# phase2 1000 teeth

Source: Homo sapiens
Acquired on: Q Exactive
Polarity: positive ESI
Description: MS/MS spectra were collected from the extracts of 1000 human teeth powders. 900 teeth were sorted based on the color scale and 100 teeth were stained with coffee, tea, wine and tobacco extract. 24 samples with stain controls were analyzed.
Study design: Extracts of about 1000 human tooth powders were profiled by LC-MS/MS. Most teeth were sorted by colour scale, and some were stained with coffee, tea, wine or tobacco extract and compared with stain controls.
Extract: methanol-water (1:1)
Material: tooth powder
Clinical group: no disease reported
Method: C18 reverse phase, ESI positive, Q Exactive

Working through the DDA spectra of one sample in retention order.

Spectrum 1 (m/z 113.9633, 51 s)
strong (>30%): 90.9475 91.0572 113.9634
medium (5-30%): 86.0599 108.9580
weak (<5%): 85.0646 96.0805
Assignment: No confident match or formula.

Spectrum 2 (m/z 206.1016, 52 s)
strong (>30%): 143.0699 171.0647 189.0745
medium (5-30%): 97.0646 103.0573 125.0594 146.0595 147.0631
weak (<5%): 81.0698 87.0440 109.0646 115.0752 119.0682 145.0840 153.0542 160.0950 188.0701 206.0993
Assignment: Likely formula C8H12O5 ([M+NH4]+, ion C8H16NO5+). (p = 0.96).
Annotated peaks: 97.0646 C6H9O+; 125.0594 C7H9O2+ loss of CH7NO3; 143.0699 C7H11O3+ loss of CH5NO2; 171.0647 C8H11O4+ loss of H2O + NH3; 189.0745 C8H13O5+ loss of NH3; 206.0993 C8H16NO5+ (precursor)

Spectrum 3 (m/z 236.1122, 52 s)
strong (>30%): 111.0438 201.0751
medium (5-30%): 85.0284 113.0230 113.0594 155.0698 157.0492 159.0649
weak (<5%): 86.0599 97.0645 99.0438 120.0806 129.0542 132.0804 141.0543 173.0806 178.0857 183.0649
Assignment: Likely formula C9H14O6 ([M+NH4]+, ion C9H18NO6+). (p = 0.99).
Possible structures for C9H14O6 [M+NH4]+ (probability): bis(2-hydroxyethyl) 2-methylidenebutanedioate, C=C(CC(=O)OCCO)C(=O)OCCO: 21%; 3-[2-(2-hydroxyethoxy)ethoxycarbonyl]but-3-enoic acid, C=C(CC(=O)O)C(=O)OCCOCCO: 8%; not listed: 71%
Annotated peaks: 85.0284 C4H5O2+; 111.0438 C6H7O2+; 113.0230 C5H5O3+; 113.0594 C6H9O2+; 155.0698 C8H11O3+ loss of CH7NO3; 157.0492 C7H9O4+ loss of C2H9NO2; 159.0649 C7H11O4+ loss of C2H7NO2; 201.0751 C9H13O5+ loss of H2O + NH3

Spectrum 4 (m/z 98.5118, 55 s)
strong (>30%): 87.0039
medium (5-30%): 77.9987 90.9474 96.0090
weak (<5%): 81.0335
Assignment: Unknown.

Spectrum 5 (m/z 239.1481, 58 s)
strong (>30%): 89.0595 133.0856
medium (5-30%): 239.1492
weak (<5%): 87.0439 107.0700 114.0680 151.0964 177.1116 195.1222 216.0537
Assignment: Ion formula C10H23O6+; adduct and structure open. Class: Organooxygen compounds. May be an in-source fragment. (p = 1.00).
Annotated peaks: 89.0595 C4H9O2+; 133.0856 C6H13O3+; 177.1116 C8H17O4+ loss of C2H6O2; 239.1492 C10H23O6+ (precursor)

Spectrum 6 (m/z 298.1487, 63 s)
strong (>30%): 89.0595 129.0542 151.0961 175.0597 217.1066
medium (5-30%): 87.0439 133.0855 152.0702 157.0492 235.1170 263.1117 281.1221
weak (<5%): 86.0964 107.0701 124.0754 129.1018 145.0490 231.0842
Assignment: Likely formula C11H20O8 ([M+NH4]+, ion C11H24NO8+). (p = 0.99).
Annotated peaks: 87.0439 C4H7O2+; 89.0595 C4H9O2+; 129.0542 C6H9O3+; 133.0855 C6H13O3+; 151.0961 C6H15O4+; 152.0702 C8H10NO2+; 157.0492 C7H9O4+; 217.1066 C10H17O5+ loss of CH7NO3; 235.1170 C10H19O6+ loss of CH5NO2; 263.1117 C11H19O7+ loss of H2O + NH3; 281.1221 C11H21O8+ loss of NH3

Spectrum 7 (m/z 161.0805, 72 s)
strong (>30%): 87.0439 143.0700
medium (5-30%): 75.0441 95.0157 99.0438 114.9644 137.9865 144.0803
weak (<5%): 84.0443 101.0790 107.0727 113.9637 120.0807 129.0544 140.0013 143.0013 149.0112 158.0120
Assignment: Likely formula C7H12O4 ([M+H]+, ion C7H13O4+). (p = 0.94).
Possible structures for C7H12O4 [M+H]+ (probability): 1,3-dihydroxypropan-2-yl (Z)-but-2-enoate, CC=CC(=O)OC(CO)CO: 10%; 2,3-dihydroxypropyl 2-methylprop-2-enoate, C=C(C)C(=O)OCC(O)CO: 4%; 2,3-dihydroxypropyl but-3-enoate, C=CCC(=O)OCC(O)CO: 4%; not listed: 82%
Annotated peaks: 75.0441 C3H7O2+ loss of C4H6O2; 87.0439 C4H7O2+ loss of C3H6O2; 99.0438 C5H7O2+ loss of C2H6O2; 143.0700 C7H11O3+ loss of H2O

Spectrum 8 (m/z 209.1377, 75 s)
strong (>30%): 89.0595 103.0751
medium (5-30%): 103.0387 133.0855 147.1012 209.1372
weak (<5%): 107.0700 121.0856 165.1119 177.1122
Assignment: Ion formula C9H21O5+; adduct and structure open. (p = 1.00).
Annotated peaks: 89.0595 C4H9O2+; 103.0387 C4H7O3+; 103.0751 C5H11O2+; 133.0855 C6H13O3+ loss of C3H8O2; 147.1012 C7H15O3+ loss of C2H6O2; 209.1372 C9H21O5+ (precursor)

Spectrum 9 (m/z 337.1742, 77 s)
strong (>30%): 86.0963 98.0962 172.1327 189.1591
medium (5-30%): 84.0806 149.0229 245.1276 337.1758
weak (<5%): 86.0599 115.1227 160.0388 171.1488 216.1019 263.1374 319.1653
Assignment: Best ion formula, uncertain: C17H25N2O5+. (p = 0.79).
Annotated peaks: 84.0806 C5H10N+; 86.0963 C5H12N+; 98.0962 C6H12N+; 149.0229 C8H5O3+; 172.1327 C9H18NO2+; 189.1591 C9H21N2O2+; 245.1276 C14H17N2O2+ loss of C3H8O3; 337.1758 C17H25N2O5+ (precursor)

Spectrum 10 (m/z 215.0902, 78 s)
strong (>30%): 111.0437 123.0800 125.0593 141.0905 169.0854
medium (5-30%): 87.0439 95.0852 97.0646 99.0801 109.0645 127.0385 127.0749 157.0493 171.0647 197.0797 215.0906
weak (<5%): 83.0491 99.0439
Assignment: Likely formula C10H14O5 ([M+H]+, ion C10H15O5+). (p = 0.94).
Annotated peaks: 83.0491 C5H7O+; 87.0439 C4H7O2+; 95.0852 C7H11+; 97.0646 C6H9O+; 99.0439 C5H7O2+; 99.0801 C6H11O+; 109.0645 C7H9O+; 111.0437 C6H7O2+; 123.0800 C8H11O+ loss of C2H4O4; 125.0593 C7H9O2+ loss of C3H6O3; 127.0385 C6H7O3+ loss of C4H8O2; 127.0749 C7H11O2+ loss of C3H4O3; 141.0905 C8H13O2+ loss of C2H2O3; 157.0493 C7H9O4+ loss of C3H6O; 169.0854 C9H13O3+ loss of CH2O2; 171.0647 C8H11O4+ loss of C2H4O; 197.0797 C10H13O4+ loss of H2O; 215.0906 C10H15O5+ (precursor)

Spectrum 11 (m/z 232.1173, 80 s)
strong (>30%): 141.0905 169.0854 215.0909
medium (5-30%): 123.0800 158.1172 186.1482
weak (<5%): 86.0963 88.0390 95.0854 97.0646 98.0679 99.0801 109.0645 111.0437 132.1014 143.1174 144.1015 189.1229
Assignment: Ion formula C10H18NO5+; adduct and structure open. (p = 1.00).
Annotated peaks: 123.0800 C8H11O+; 141.0905 C8H13O2+ loss of C2H5NO3; 158.1172 C8H16NO2+ loss of C2H2O3; 169.0854 C9H13O3+ loss of CH5NO2; 215.0909 C10H15O5+ loss of NH3

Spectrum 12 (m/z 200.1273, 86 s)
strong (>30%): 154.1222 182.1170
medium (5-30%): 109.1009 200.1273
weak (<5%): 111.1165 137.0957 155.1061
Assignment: Likely formula C10H17NO3 ([M+H]+, ion C10H18NO3+). (p = 0.94).
Annotated peaks: 109.1009 C8H13+ loss of C2H5NO3; 111.1165 C8H15+ loss of C2H3NO3; 154.1222 C9H16NO+ loss of CH2O2; 182.1170 C10H16NO2+ loss of H2O; 200.1273 C10H18NO3+ (precursor)

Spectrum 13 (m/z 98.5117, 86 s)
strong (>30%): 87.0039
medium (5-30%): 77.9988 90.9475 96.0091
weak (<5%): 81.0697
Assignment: Unassigned.

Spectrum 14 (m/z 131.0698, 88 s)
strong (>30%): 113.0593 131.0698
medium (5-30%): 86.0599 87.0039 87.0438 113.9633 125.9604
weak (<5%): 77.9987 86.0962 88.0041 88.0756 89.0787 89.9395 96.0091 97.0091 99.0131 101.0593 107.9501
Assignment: Likely formula C6H10O3 ([M+H]+, ion C6H11O3+). (p = 0.95).
Possible structures for C6H10O3 [M+H]+ (probability): (Hydroxyethyl)methacrylate, C=C(C)C(=O)OCCO: 22%; not listed: 78%
Annotated peaks: 87.0438 C4H7O2+ loss of C2H4O; 113.0593 C6H9O2+ loss of H2O; 131.0698 C6H11O3+ (precursor)

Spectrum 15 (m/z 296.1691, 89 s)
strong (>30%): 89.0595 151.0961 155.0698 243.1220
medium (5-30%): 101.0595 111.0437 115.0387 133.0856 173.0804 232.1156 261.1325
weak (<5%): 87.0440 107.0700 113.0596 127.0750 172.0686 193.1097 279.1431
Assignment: Likely formula C12H22O7 ([M+NH4]+, ion C12H26NO7+). (p = 0.99).
Annotated peaks: 89.0595 C4H9O2+; 101.0595 C5H9O2+; 111.0437 C6H7O2+; 115.0387 C5H7O3+; 133.0856 C6H13O3+; 151.0961 C6H15O4+; 155.0698 C8H11O3+; 243.1220 C12H19O5+ loss of 2 H2O + NH3; 261.1325 C12H21O6+ loss of H2O + NH3

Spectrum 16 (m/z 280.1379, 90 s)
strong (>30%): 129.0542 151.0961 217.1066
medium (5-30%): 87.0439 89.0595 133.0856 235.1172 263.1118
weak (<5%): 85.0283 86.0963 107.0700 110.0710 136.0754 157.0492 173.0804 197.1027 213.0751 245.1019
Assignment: Best ion formula, uncertain: C11H22NO7+. (p = 0.88).
Annotated peaks: 87.0439 C4H7O2+; 89.0595 C4H9O2+; 129.0542 C6H9O3+; 133.0856 C6H13O3+; 151.0961 C6H15O4+; 217.1066 C10H17O5+ loss of CH5NO2; 235.1172 C10H19O6+ loss of CH3NO; 263.1118 C11H19O7+ loss of NH3

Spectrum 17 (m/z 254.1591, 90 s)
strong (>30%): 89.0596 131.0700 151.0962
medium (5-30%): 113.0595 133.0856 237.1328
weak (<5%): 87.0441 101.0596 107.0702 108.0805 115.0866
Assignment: Ion formula C10H24NO6+; adduct and structure open. (p = 1.00).
Annotated peaks: 89.0596 C4H9O2+; 113.0595 C6H9O2+; 131.0700 C6H11O3+; 133.0856 C6H13O3+; 151.0962 C6H15O4+; 237.1328 C10H21O6+ loss of NH3

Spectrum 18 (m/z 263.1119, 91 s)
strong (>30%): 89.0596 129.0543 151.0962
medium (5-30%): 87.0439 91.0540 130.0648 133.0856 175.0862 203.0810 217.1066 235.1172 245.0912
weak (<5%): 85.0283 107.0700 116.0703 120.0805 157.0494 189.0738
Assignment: Ion formula C11H19O7+; adduct and structure open. (p = 0.95).
Possible structures for C11H18O7 [M+H]+ (probability): O=C1CCC(O)C(=O)OCCOCCOCCO1 (in silico): 8%; CC(=COCCOCCOCCO)C(=O)OC=O: 4%; 1,4,7,10,13-pentaoxacyclohexadecane-14,16-dione, O=C1CC(=O)OCCOCCOCCOCCO1: 3%; not listed: 85%
Annotated peaks: 87.0439 C4H7O2+; 89.0596 C4H9O2+; 91.0540 C7H7+; 129.0543 C6H9O3+; 133.0856 C6H13O3+; 151.0962 C6H15O4+; 217.1066 C10H17O5+ loss of CH2O2; 235.1172 C10H19O6+ loss of CO

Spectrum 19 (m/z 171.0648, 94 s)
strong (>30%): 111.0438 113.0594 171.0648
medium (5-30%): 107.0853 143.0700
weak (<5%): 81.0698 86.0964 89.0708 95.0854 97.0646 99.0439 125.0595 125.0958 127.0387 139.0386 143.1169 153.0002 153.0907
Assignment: Ion formula C8H11O4+; adduct and structure open. (p = 0.99).
Annotated peaks: 99.0439 C5H7O2+ loss of C3H4O2; 111.0438 C6H7O2+ loss of C2H4O2; 113.0594 C6H9O2+ loss of C2H2O2; 143.0700 C7H11O3+ loss of CO; 171.0648 C8H11O4+ (precursor)

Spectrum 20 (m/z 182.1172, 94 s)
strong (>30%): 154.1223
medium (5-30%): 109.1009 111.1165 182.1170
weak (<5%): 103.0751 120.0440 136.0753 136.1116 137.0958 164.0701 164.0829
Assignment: Ion formula C10H16NO2+; adduct and structure open. (p = 1.00).
Annotated peaks: 109.1009 C8H13+ loss of C2H3NO2; 111.1165 C8H15+ loss of C2HNO2; 137.0958 C9H13O+ loss of CH3NO; 154.1223 C9H16NO+ loss of CO; 182.1170 C10H16NO2+ (precursor)

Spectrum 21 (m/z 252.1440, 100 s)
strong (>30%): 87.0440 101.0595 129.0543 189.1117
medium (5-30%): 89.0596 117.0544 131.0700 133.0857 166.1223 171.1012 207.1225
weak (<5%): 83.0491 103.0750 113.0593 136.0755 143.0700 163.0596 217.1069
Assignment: Likely formula C10H18O6 ([M+NH4]+, ion C10H22NO6+). (p = 0.97).
Annotated peaks: 87.0440 C4H7O2+; 89.0596 C4H9O2+; 101.0595 C5H9O2+; 117.0544 C5H9O3+; 129.0543 C6H9O3+; 131.0700 C6H11O3+; 133.0857 C6H13O3+; 171.1012 C9H15O3+ loss of CH7NO3; 189.1117 C9H17O4+ loss of CH5NO2; 207.1225 C9H19O5+ loss of CH3NO

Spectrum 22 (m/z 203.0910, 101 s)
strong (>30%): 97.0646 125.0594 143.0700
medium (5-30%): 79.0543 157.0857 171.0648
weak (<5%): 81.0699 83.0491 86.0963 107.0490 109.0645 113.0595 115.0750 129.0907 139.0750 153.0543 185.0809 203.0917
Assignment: Likely formula C9H14O5 ([M+H]+, ion C9H15O5+). (p = 0.87).
Annotated peaks: 79.0543 C6H7+; 97.0646 C6H9O+; 125.0594 C7H9O2+ loss of C2H6O3; 129.0907 C7H13O2+ loss of C2H2O3; 143.0700 C7H11O3+ loss of C2H4O2; 157.0857 C8H13O3+ loss of CH2O2; 171.0648 C8H11O4+ loss of CH4O; 203.0917 C9H15O5+ (precursor)

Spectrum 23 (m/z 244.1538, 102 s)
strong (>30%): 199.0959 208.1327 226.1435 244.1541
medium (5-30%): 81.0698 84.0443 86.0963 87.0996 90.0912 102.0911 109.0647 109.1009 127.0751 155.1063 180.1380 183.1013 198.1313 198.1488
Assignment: Ion formula C12H22NO4+; adduct and structure open. (p = 1.00).
Annotated peaks: 81.0698 C6H9+; 84.0443 C4H6NO+; 86.0963 C5H12N+; 90.0912 C4H12NO+; 102.0911 C5H12NO+; 109.0647 C7H9O+; 109.1009 C8H13+; 127.0751 C7H11O2+; 155.1063 C9H15O2+ loss of C3H7NO2; 180.1380 C11H18NO+ loss of CH2O2 + H2O; 183.1013 C10H15O3+ loss of C2H7NO; 198.1488 C11H20NO2+ loss of CH2O2; 199.0959 C10H15O4+ loss of C2H7N; 208.1327 C12H18NO2+ loss of 2 H2O; 226.1435 C12H20NO3+ loss of H2O; 244.1541 C12H22NO4+ (precursor)

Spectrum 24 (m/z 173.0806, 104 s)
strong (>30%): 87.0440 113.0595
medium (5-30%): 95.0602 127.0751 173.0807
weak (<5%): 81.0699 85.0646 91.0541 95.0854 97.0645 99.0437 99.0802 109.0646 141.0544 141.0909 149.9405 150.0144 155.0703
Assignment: Ion formula C8H13O4+; adduct and structure open. (p = 0.99).
Annotated peaks: 87.0440 C4H7O2+ loss of C4H6O2; 113.0595 C6H9O2+ loss of C2H4O2; 127.0751 C7H11O2+ loss of CH2O2; 173.0807 C8H13O4+ (precursor)

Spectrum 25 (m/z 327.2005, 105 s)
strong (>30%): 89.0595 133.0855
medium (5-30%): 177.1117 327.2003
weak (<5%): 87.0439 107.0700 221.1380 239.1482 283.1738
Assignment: Ion formula C14H31O8+; adduct and structure open. (p = 1.00).
Annotated peaks: 89.0595 C4H9O2+; 133.0855 C6H13O3+; 177.1117 C8H17O4+; 327.2003 C14H31O8+ (precursor)

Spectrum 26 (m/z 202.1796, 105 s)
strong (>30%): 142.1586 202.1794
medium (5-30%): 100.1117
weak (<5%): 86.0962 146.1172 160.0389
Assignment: Likely formula C11H23NO2 ([M+H]+, ion C11H24NO2+). (p = 0.98).
Annotated peaks: 86.0962 C5H12N+; 100.1117 C6H14N+; 142.1586 C9H20N+ loss of C2H4O2; 202.1794 C11H24NO2+ (precursor)

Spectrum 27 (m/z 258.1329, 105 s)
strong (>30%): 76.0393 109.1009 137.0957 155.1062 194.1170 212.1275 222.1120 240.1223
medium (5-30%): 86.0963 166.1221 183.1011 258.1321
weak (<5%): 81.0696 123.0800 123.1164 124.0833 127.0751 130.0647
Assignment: Likely formula C12H19NO5 ([M+H]+, ion C12H20NO5+). (p = 0.99).
Annotated peaks: 76.0393 C2H6NO2+; 86.0963 C5H12N+; 109.1009 C8H13+; 137.0957 C9H13O+; 155.1062 C9H15O2+; 166.1221 C10H16NO+ loss of C2H4O4; 183.1011 C10H15O3+ loss of C2H5NO2; 194.1170 C11H16NO2+ loss of CH2O2 + H2O; 212.1275 C11H18NO3+ loss of CH2O2; 222.1120 C12H16NO3+ loss of 2 H2O; 240.1223 C12H18NO4+ loss of H2O; 258.1321 C12H20NO5+ (precursor)

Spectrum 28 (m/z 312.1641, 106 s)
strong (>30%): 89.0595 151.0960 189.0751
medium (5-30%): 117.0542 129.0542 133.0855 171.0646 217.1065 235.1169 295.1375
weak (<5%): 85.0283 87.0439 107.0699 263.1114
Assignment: Likely formula C12H22O8 ([M+NH4]+, ion C12H26NO8+). (p = 0.99).
Annotated peaks: 87.0439 C4H7O2+; 89.0595 C4H9O2+; 117.0542 C5H9O3+; 129.0542 C6H9O3+; 133.0855 C6H13O3+; 151.0960 C6H15O4+; 171.0646 C8H11O4+; 217.1065 C10H17O5+ loss of C2H9NO3; 235.1169 C10H19O6+ loss of C2H7NO2; 295.1375 C12H23O8+ loss of NH3

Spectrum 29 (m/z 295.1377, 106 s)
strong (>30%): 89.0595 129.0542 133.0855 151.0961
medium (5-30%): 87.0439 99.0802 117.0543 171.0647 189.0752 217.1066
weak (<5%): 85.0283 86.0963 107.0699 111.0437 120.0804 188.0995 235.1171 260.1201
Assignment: Likely formula C12H22O8 ([M+H]+, ion C12H23O8+). (p = 0.96).
Annotated peaks: 87.0439 C4H7O2+; 89.0595 C4H9O2+; 99.0802 C6H11O+; 107.0699 C4H11O3+; 117.0543 C5H9O3+; 129.0542 C6H9O3+; 133.0855 C6H13O3+; 151.0961 C6H15O4+; 189.0752 C8H13O5+; 217.1066 C10H17O5+ loss of C2H6O3
